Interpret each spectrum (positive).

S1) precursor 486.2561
**large (20-100%)** 147.1131 [C6H15N2O2+], 486.2568 [C21H36N5O8+ precursor], 260.1966 [C12H26N3O3+], 130.0858 [C6H12NO2+], 129.1019 [C6H13N2O+], 86.0970 [C5H12N+], 84.0816 [C5H10N+]
**small (0-20%)** 261.1995, 227.0667 [C9H11N2O5+], 199.0715 [C8H11N2O4+], 181.0620 [C8H9N2O3+], 148.1133 [C10H14N+], 131.0896, 242.1863 [C12H24N3O2+], 139.0483, 228.0693, 243.1705, 201.1231, 87.1002, 312.1529, 245.1124, 209.0551, 294.1425, 85.0834, 155.0796, 183.1140, 469.2356, 84.0454, 355.1683, 166.0900, 375.2238, 152.0577, 182.0627, 468.2545
Identity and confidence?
The ion is C21H36N5O8+. Estimated probability 0.92. Observed at 66 s.
Candidates for C21H35N5O8 [M+H]+, with the chance of each: CC(C)CC(NC(=O)C(CC(=O)O)NC(=O)C1CCC(=O)N1)C(=O)NC(CCCCN)C(=O)O (in silico) 0.12 | CCC(C)C(NC(=O)C(CC(=O)O)NC(=O)C1CCC(=O)N1)C(=O)NC(CCCCN)C(=O)O (in silico) 0.03 | something else 0.85

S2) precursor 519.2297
**large (20-100%)** 215.1396 [C10H19N2O3+], 259.0919, 197.1276, 241.0822 [C10H13N2O5+], 102.0555 [C4H8NO2+], 243.1342 [C11H19N2O4+], 148.0606 [C5H10NO4+]
**small (0-20%)** 84.0450 [C4H6NO+], 130.0493 [C5H8NO3+], 86.0974 [C5H12N+], 277.1043 [C10H17N2O7+], 225.1239 [C11H17N2O3+], 260.0968, 216.1415, 213.0877 [C9H13N2O4+], 198.1339, 354.1688, 195.0758, 244.1368, 242.0885, 372.1751, 141.0666, 129.0659, 131.0558, 152.1096, 226.1225, 223.0683, 170.1192, 261.0943, 189.0903, 390.1855, 113.0717, 167.0784, 243.0871, 214.0907
Identity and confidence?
C21H35N4O11+; most likely C21H34N4O11 as [M+H]+. No structure assigned. Estimated probability 1.00. Observed at 62 s.
Candidates for C21H34N4O11 [M+H]+, with the chance of each: CC(C)CC(NC(=O)C(N)CCC(=O)O)C(=O)NC(CCC(=O)O)C(=O)NC(CCC(=O)O)C(=O)O (in silico) 0.15 | something else 0.85

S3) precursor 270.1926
**large (20-100%)** 211.1443 [C11H19N2O2+ loss of CH5N3], 183.1489 [C10H19N2O+ loss of C2H5N3O], 98.0603 [C5H8NO+ loss of C7H16N4O], 270.1928 [C12H24N5O2+ precursor]
**small (0-20%)** 141.1014, 166.1232 [C10H16NO+ loss of C2H8N4O], 212.1471, 113.1075 [C6H13N2+ loss of C6H11N3O2], 138.1281 [C9H16N+ loss of C3H8N4O2], 184.1514, 86.0982, 110.0613 [C6H8NO+ loss of C6H16N4O], 253.1655 [C12H21N4O2+ loss of NH3], 70.0672, 149.0116, 130.9996, 84.0820, 129.1035, 210.1635, 72.0816, 185.0999, 127.0853, 225.1698, 115.0866, 124.0763, 209.1257, 166.0928, 99.0611, 84.0448
Best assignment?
C12H24N5O2+; most likely C12H23N5O2 as [M+H]+. No structure assigned. Estimated probability 0.97. Observed at 63 s.
Candidates for C12H23N5O2 [M+H]+, with the chance of each: cyclo(L-Leu-Arg), CC(C)CC1NC(=O)C(CCCNC(=N)N)NC1=O 0.44 | CCC(C)C1NC(=O)C(CCCNC(=N)N)NC1=O (in silico) 0.07 | something else 0.49

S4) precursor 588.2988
**large (20-100%)** 285.1190, 187.1075 [C8H15N2O3+], 303.1306 [C11H19N4O6+], 202.0818 [C7H12N3O4+], 384.1875
**small (0-20%)** 286.1223, 268.0934 [C11H14N3O5+], 356.1925, 275.1347 [C10H19N4O5+], 304.1337, 257.1228 [C9H21O8+], 259.1047 [C9H15N4O5+], 188.1094, 366.1824 [C21H24N3O3+], 174.0889, 339.1682, 374.2049 [C15H28N5O6+], 185.0582 [C8H5N6+], 402.1922, 357.1774, 242.0784, 173.1278, 203.0898, 70.0650 [C4H8N+], 157.0598, 198.0857, 358.1750, 115.0476, 385.1833, 155.1185, 226.0819, 267.1097, 367.1821, 258.1067, 216.0991, 276.1426
What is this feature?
C24H42N7O10+; most likely C24H41N7O10 as [M+H]+. No structure assigned. Estimated probability 0.95. Observed at 79 s.

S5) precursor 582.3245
**large (20-100%)** 129.1023 [C6H13N2O+], 582.3245 [C26H44N7O8+ precursor], 215.1399 [C10H19N2O3+]
**small (0-20%)** 240.1345 [C11H18N3O3+], 130.1051, 84.0819 [C5H10N+], 368.1920, 351.1671 [C16H23N4O5+], 465.2466 [C21H33N6O6+ loss of C5H11NO2], 343.2368, 240.0978 [C10H14N3O4+], 216.1423, 129.0666, 241.1371, 70.0664, 212.1032, 565.2982, 84.0459, 483.2569, 564.3102, 325.2234, 536.3117, 182.0441, 254.1521, 180.0759, 239.1523, 183.1525, 169.1339, 267.1451, 222.1233, 344.2432, 352.1673, 350.1800, 369.1960, 139.0870, 447.2287
Annotation?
C26H44N7O8+; most likely C26H43N7O8 as [M+H]+. No structure assigned. Estimated probability 0.98. Observed at 69 s.

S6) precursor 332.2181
**large (20-100%)** 86.0973 [C5H12N+], 185.1648 [C10H21N2O+ loss of C5H9NO4], 72.0813 [C4H10N+]
**small (0-20%)** 219.1328, 201.1234 [C9H17N2O3+ loss of C6H13NO2], 87.1014, 84.0796, 183.1125 [C9H15N2O2+ loss of C6H15NO3], 149.0579, 102.0558 [C4H8NO2+]
Which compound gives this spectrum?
C15H30N3O5+; most likely C15H29N3O5 as [M+H]+. No structure assigned. Estimated probability 0.96. Observed at 63 s.

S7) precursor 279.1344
**large (20-100%)** 136.0758 [C8H10NO+ tyrosine immonium], 119.0495 [C8H7O+ loss of C6H12N2O3], 116.0705 [C5H10NO2+ (piece *N1CCCC1C(=O)O)], 91.0548 [C7H7+ benzyl/tropylium]
**small (0-20%)** 137.0786, 70.0661 [C4H8N+ pyrrolinium (proline/pyrrolidine immonium)], 118.0660 [C8H8N+ loss of C6H11NO4], 181.0547, 147.0447 [C9H7O2+ loss of C5H12N2O2], 92.0585, 120.0532
What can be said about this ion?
[M+H]+, C14H18N2O4, O=C(C(N)Cc1ccc(O)cc1)N1CCCC1C(=O)O, tyrosyl-proline [level 2] Regioisomers cannot be ruled out by MS2. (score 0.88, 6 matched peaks). Observed at 49 s.

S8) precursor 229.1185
**large (20-100%)** 84.0449 [C4H6NO+ loss of C6H11NO3], 72.0818 [C4H10N+ loss of C6H7NO4], 116.0710 [C5H10NO2+ loss of C5H7NO2], 86.0973 [C5H12N+ loss of C5H5NO4], 183.1127 [C9H15N2O2+ loss of CH2O2]
**small (0-20%)** 138.0902, 118.0857 [C5H12NO2+ loss of C5H5NO2], 70.0662 [C4H8N+ loss of C6H9NO4], 69.0711, 155.1178, 125.0206
Identity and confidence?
C10H17N2O4+; most likely C10H16N2O4 as [M+H]+. No structure assigned. Estimated probability 0.88. Observed at 72 s.
Candidates for C10H16N2O4 [M+H]+, with the chance of each: Pyroglutamylvaline, CC(C)C(NC(=O)C1CCC(=O)N1)C(=O)O 0.24 | Hydroxyprolyl-Proline, O=C(O)C1CCCN1C(=O)C1CC(O)CN1 0.03 | CC(C)C(N)C(=O)N1C(=O)CCC1C(=O)O 0.03 | something else 0.70

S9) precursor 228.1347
**large (20-100%)** 141.1026 [C7H13N2O+ loss of C3H5NO2], 113.1074 [C6H13N2+ loss of C4H5NO3], 85.0400 [C3H5N2O+ loss of C7H13NO2]
**small (0-20%)** 169.0974 [C8H13N2O2+ loss of C2H5NO], 86.0966 [C5H12N+ loss of C5H6N2O3], 211.1085 [C10H15N2O3+ loss of NH3], 142.1054, 96.0814 [C6H10N+ loss of C4H8N2O3], 84.0812 [C5H10N+ loss of C5H8N2O3], 113.0349 [C4H5N2O2+ loss of C6H13NO], 114.1119, 110.0713 [C5H8N3+ loss of C5H10O3], 124.0760 [C7H10NO+ loss of C3H8N2O2], 69.0713, 84.0484, 129.1001, 212.1134
Identity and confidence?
C10H18N3O3+; most likely C10H17N3O3 as [M+H]+. No structure assigned. Estimated probability 0.97. Observed at 50 s.
Candidates for C10H17N3O3 [M+H]+, with the chance of each: Cordycedipeptide A, CCC(C)C1NC(=O)C(CC(N)=O)NC1=O 0.38 | CC(C)CC1NC(=O)C(CC(N)=O)NC1=O 0.18 | something else 0.44

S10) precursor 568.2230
**large (20-100%)** 568.2234 [C22H35N5NaO11+ precursor], 439.1794 [C17H28N4NaO8+ loss of C5H7NO3], 453.1961 [C18H30N4NaO8+ loss of C4H5NO3], 324.1561 [C15H22N3O5+]
**small (0-20%)** 454.1960, 354.1300 [C15H20N3O7+], 440.1801, 332.1474 [C16H23NNaO5+], 508.2127
Which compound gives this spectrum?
C22H35N5NaO11+; most likely C22H35N5O11 as [M+Na]+. No structure assigned. Another ion of the same compound would help confirm this. Estimated probability 0.92. Observed at 57 s.

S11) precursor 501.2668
**large (20-100%)** 203.1026 [C8H15N2O4+], 157.1335 [C8H17N2O+], 283.0927 [C12H15N2O6+], 185.1285 [C9H17N2O2+], 241.0821 [C10H13N2O5+]
**small (0-20%)** 300.1196 [C12H18N3O6+], 317.1458 [C12H21N4O6+ loss of C9H16N2O2], 299.1713, 86.0974 [C5H12N+], 204.1071, 70.0664, 299.1355 [C12H19N4O5+], 212.1036 [C9H14N3O3+], 158.1373, 441.1992 [C19H29N4O8+ loss of C2H8N2], 284.0953, 195.0793, 184.1091 [C8H14N3O2+], 228.1335, 167.0808, 282.1444, 282.1090 [C12H16N3O5+], 213.0875 [C9H13N2O4+], 242.0864, 185.0918, 301.1217, 239.1016, 186.1339, 484.2444, 87.0557, 256.1313, 318.1506, 237.0881, 186.0411, 300.1781, 240.0931
Identity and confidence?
C21H37N6O8+; most likely C21H36N6O8 as [M+H]+. No structure assigned. Estimated probability 0.99. Observed at 53 s.
Candidates for C21H36N6O8 [M+H]+, with the chance of each: CC(C)CC(NC(=O)C(C)N)C(=O)NC(CC(N)=O)C(=O)N1CCCC1C(=O)NC(CO)C(=O)O (in silico) 0.07 | CCC(C)C(NC(=O)C(C)N)C(=O)NC(CC(N)=O)C(=O)N1CCCC1C(=O)NC(CO)C(=O)O (in silico) 0.04 | something else 0.89

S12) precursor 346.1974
**large (20-100%)** 183.1125 [C9H15N2O2+ loss of C6H13NO4], 201.1237 [C9H17N2O3+ loss of C6H11NO3], 156.1026 [C8H14NO2+ loss of C7H14N2O4], 72.0813 [C4H10N+], 138.0915 [C8H12NO+], 102.0557 [C4H8NO2+]
**small (0-20%)** 84.0456, 184.1160, 202.1267, 118.0861 [C5H12NO2+], 155.1174 [C8H15N2O+ loss of C7H13NO5], 157.1039, 217.1557 [C10H21N2O3+ loss of C5H7NO3], 110.0960, 229.1211, 101.0710, 103.0617, 139.0953, 116.0696, 86.0954, 212.0922, 129.0653
Best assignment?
C15H28N3O6+; most likely C15H27N3O6 as [M+H]+. No structure assigned. Likely class: Polypeptides. Estimated probability 0.95. Observed at 72 s.
Candidates for C15H27N3O6 [M+H]+, with the chance of each: Glu-Val-Val, CC(C)C(NC(=O)C(NC(=O)C(N)CCC(=O)O)C(C)C)C(=O)O 0.49 | Val-Glu-Val, CC(C)C(N)C(=O)NC(CCC(=O)O)C(=O)NC(C(=O)O)C(C)C 0.06 | something else 0.45

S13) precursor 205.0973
**large (20-100%)** 146.0609 [C9H8NO+ loss of C2H5NO], 118.0654 [C8H8N+ (piece *c1c[nH]c2ccccc12)], 144.0809 [C10H10N+ loss of CH3NO2], 143.0724 [C10H9N+•], 132.0805 [C9H10N+ (piece *Cc1c[nH]c2ccccc12)], 170.0612 [C11H8NO+ loss of H2O + NH3], 142.0655 [C10H8N+ loss of CH5NO2], 115.0558
**small (0-20%)** 130.0647 [C9H8N+ indolylmethyl (quinolinium)], 117.0582 [C8H7N+•], 188.0711 [C11H10NO2+ loss of NH3], 91.0549 [C7H7+ loss of C4H6N2O2], 159.0910, 116.0599, 119.0651, 110.0712, 155.0609, 147.0602, 171.0602, 140.0506, 145.0645
What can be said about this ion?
Putatively Tryptophan (C11H12N2O2, [M+H]+): NC(Cc1c[nH]c2ccccc12)C(=O)O. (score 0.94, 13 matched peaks). Observed at 65 s.

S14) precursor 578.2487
**large (20-100%)** 183.1491 [C10H19N2O+], 129.1025 [C6H13N2O+], 182.0453 [C8H8NO4+], 316.1864, 215.1395 [C10H19N2O3+], 263.0699, 211.1437 [C11H19N2O2+], 171.0761 [C7H11N2O3+]
**small (0-20%)** 240.1310 [C6H18N5O5+], 445.2083, 343.2323, 246.0427, 154.0517, 317.1920, 201.1269 [C14H17O+], 184.1520, 360.1200 [C9H22N5O8S+], 181.0628, 368.1910, 351.1670, 219.1333, 183.0471, 183.1116, 199.0733, 465.2448 [C20H37N2O10+ loss of C3H3N3S], 264.0738, 254.1500 [C12H20N3O3+], 296.1243 [C13H18N3O5+], 84.0821, 70.0669, 101.0239 [C4H5O3+], 176.0455 [C8H6N3O2+], 514.2479, 409.2055, 212.1022, 195.0773 [C9H11N2O3+]
Best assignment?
C23H40N5O10S+; most likely C23H39N5O10S as [M+H]+. No structure assigned. Estimated probability 0.95. Observed at 71 s.

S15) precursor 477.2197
**large (20-100%)** 203.1027 [C8H15N2O4+], 229.1183 [C10H17N2O4+], 231.0977 [C9H15N2O5+], 183.1135 [C9H15N2O2+], 140.0712 [C7H10NO2+], 185.0925 [C8H13N2O3+]
**small (0-20%)** 204.1055, 168.0643 [C6H8N4O2+•], 118.0867 [C5H12NO2+], 102.0552 [C4H8NO2+], 84.0444 [C4H6NO+], 159.0777 [C6H11N2O3+], 213.0868 [C9H13N2O4+], 184.1157, 158.0800, 360.1394, 241.0833 [C10H13N2O5+], 232.1023, 187.0710 [C7H11N2O4+], 141.0683, 230.1216, 167.0803, 211.1072, 247.1325, 186.0836, 250.1178, 72.0828, 195.0748, 170.0553, 259.0895, 129.1016, 340.1483, 214.0879, 74.0624, 136.0771, 119.0825
What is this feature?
C19H33N4O10+; most likely C19H32N4O10 as [M+H]+. No structure assigned. Estimated probability 0.99. Observed at 50 s.
Candidates for C19H32N4O10 [M+H]+, with the chance of each: CC(C)C(NC(=O)C(CCC(=O)O)NC(=O)C(CCC(=O)O)NC(=O)C(N)C(C)O)C(=O)O (in silico) 0.14 | something else 0.86

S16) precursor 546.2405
**large (20-100%)** 332.1456 [C13H22N3O7+], 235.0924 [C8H15N2O6+], 185.0923 [C8H13N2O3+], 187.1077 [C8H15N2O3+], 157.0975 [C7H13N2O2+]
**small (0-20%)** 70.0665, 333.1474, 148.0605 [C5H10NO4+], 314.1350 [C13H20N3O6+], 142.0868 [C7H12NO2+], 217.0827 [C8H13N2O5+], 236.0947, 186.0956, 167.0819, 245.0777, 334.1484, 188.1109, 215.1031, 169.0968, 158.1001, 296.1230, 203.1021, 127.0872, 116.0714, 72.0828, 189.0895, 312.1573, 130.0484, 315.1361
Which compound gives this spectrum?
C22H36N5O11+; most likely C22H35N5O11 as [M+H]+. No structure assigned. Estimated probability 0.99. Observed at 54 s.
Candidates for C22H35N5O11 [M+H]+, with the chance of each: CC(C)C(NC(=O)C(N)CC(=O)O)C(=O)N1CCCC1C(=O)NC(CO)C(=O)NC(CCC(=O)O)C(=O)O (in silico) 0.22 | something else 0.78

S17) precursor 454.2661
**large (20-100%)** 215.1389 [C10H19N2O3+], 129.1021 [C6H13N2O+]
**small (0-20%)** 240.1340 [C11H18N3O3+], 454.2675 [C21H36N5O6+ precursor], 216.1418, 70.0661 [C4H8N+], 254.1515, 169.1341 [C9H17N2O+], 84.0816 [C5H10N+], 241.1393, 309.1899, 337.1855, 130.1060, 139.0886, 222.1235, 223.1071, 84.0463, 195.1149, 236.1388, 255.1523, 121.0835, 217.1489, 408.2631, 183.1494, 325.2196, 197.1283
Best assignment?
C21H36N5O6+; most likely C21H35N5O6 as [M+H]+. No structure assigned. Estimated probability 0.98. Observed at 66 s.
Candidates for C21H35N5O6 [M+H]+, with the chance of each: CC(C)C(NC(=O)C1CCCN1C(=O)C(CCCCN)NC(=O)C1CCC(=O)N1)C(=O)O (in silico) 0.22 | something else 0.78

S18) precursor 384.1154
**large (20-100%)** 252.0732 [C9H10N5O4+ (piece *n1cnc2c(NC(CC(=O)O)C(=O)O)ncnc21)], 162.0778 [C7H8N5+]
**small (0-20%)** 188.0568 [C8H6N5O+ loss of C6H12O7], 136.0622 [C5H6N5+ protonated adenine], 192.0515, 234.0619, 206.0673, 253.0758, 148.0621 [C6H6N5+], 384.1135 [C14H18N5O8+ precursor], 163.0798, 189.0602, 216.0526 [C9H6N5O2+ loss of C5H12O6], 235.0633, 207.0698, 254.0778, 193.0551
Which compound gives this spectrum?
[M+H]+, C14H17N5O8, OCC1OC(n2cnc3c(NC(CC(=O)O)C(=O)O)ncnc32)C(O)C1O, S-N6-succinyladenosine [level 2] Isomers are not excluded. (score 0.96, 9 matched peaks). Observed at 51 s.

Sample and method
Species: Escherichia coli
Instrument: impact HD
Extract: methanol-water (4:1)
Data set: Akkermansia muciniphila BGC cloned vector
